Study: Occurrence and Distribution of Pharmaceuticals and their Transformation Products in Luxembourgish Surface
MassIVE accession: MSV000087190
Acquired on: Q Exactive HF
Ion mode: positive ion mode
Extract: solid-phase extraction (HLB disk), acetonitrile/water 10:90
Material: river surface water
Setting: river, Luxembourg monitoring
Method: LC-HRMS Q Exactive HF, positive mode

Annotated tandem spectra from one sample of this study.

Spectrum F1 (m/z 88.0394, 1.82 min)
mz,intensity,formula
60.0447,30,C2H6NO+
70.0653,11,
88.0395,100,precursor
ID: C3H6NO2+; most likely C3H5NO2 as [M+H]+. No structure assigned. (p = 0.95).
Chance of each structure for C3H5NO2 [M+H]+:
- 2-Oxazolidinone, O=C1NCCO1, p=0.30
- Dehydroalanine, C=C(N)C(=O)O, p=0.22
- 2-iminiopropanoate, CC(=N)C(=O)O, p=0.08
- something else, p=0.40

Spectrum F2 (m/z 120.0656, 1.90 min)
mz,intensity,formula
56.0498,23,C3H6N+
74.0601,100,C3H8NO+
102.0551,6,C4H8NO2+
120.0657,11,precursor
ID: C4H10NO3+; most likely C4H9NO3 as [M+H]+. No structure assigned. (p = 1.00).
Chance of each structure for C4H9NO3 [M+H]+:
- threonine, CC(O)C(N)C(=O)O, p=0.16
- something else, p=0.84

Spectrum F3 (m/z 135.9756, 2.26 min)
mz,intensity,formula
56.0498,93,C3H6N+
90.0793,5,
135.9758,100,precursor
ID: The ion is C3H7BrN+. (p = 0.99)

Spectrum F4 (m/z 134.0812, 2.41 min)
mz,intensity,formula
56.0498,17,C3H6N+
74.0602,100,C3H8NO+
88.0394,4,C3H6NO2+
88.0697,6,
134.0812,10,precursor
ID: The ion is C5H12NO3+. Likely class: Carboxylic acids and derivatives. (p = 1.00)

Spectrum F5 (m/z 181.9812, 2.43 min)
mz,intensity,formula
135.9759,100,C3H7BrN+
170.0293,16,
181.9813,14,precursor
ID: C4H9BrNO2+; most likely C4H8BrNO2 as [M+H]+. No structure assigned. (p = 0.93)
